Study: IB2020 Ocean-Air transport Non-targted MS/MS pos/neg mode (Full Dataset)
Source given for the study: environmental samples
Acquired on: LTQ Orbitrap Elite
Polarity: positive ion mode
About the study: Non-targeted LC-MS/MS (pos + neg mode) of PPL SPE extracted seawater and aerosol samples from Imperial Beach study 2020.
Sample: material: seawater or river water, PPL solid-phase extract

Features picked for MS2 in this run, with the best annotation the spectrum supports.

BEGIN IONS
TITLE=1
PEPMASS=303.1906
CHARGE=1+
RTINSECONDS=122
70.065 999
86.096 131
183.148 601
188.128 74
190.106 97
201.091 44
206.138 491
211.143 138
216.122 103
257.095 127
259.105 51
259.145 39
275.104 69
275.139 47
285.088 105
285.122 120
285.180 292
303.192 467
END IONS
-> C14H27N2O5+; most likely C14H26N2O5 as [M+H]+. No structure assigned. Class: Carboxylic acids and derivatives. Confidence 0.97.
Peak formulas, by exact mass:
- m/z 70.065 C4H8N+
- m/z 86.096 C5H12N+
- m/z 183.148 C10H19N2O+
- m/z 188.128 C9H18NO3+
- m/z 190.106 C8H16NO4+
- m/z 206.138 C9H20NO4+ (loss of C5H7NO)
- m/z 211.143 C11H19N2O2+ (loss of C3H8O3)
- m/z 216.122 C10H18NO4+ (loss of C4H9NO)
- m/z 303.192 precursor
Possible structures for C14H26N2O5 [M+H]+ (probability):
- 0.16 CCC(C)C(NC(=O)C1CCCN1)C(=O)OCC(O)CO (in silico)
- 0.84 not listed

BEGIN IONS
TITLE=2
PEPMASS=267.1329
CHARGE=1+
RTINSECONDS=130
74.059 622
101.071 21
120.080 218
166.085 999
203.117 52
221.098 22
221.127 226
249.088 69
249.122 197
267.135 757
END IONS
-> Neutral formula C13H18N2O4 ([M+H]+); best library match H-Thr-Phe-OH, SMILES CC(O)C(N)C(=O)NC(Cc1ccccc1)C(=O)O.
Peak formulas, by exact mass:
- m/z 74.059 C3H8NO+
- m/z 101.071 C4H9N2O+
- m/z 120.080 C8H10N+ phenylalanine immonium
- m/z 166.085 C9H12NO2+ (piece *NC(Cc1ccccc1)C(=O)O)
- m/z 203.117 C12H15N2O+ (loss of CH2O2 + H2O)
- m/z 221.127 C12H17N2O2+ (loss of CH2O2)
- m/z 249.122 C13H17N2O3+ (loss of H2O)
- m/z 267.135 precursor

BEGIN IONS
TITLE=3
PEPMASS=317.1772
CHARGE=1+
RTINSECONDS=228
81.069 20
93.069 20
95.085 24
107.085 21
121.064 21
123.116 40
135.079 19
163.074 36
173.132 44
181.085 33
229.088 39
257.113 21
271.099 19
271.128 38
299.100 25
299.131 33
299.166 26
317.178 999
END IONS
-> Best ion formula, uncertain: C16H29O4S+. Another ion of the same compound would help confirm this. Confidence 0.66.
Peak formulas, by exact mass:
- m/z 81.069 C6H9+
- m/z 93.069 C7H9+
- m/z 95.085 C7H11+
- m/z 107.085 C8H11+
- m/z 121.064 C8H9O+
- m/z 123.116 C9H15+
- m/z 135.079 C9H11O+
- m/z 163.074 C10H11O2+
- m/z 173.132 C13H17+
- m/z 181.085 C10H13O3+
- m/z 229.088 C11H17O3S+ (loss of C5H12O)
- m/z 299.166 C16H27O3S+ (loss of H2O)
- m/z 317.178 precursor
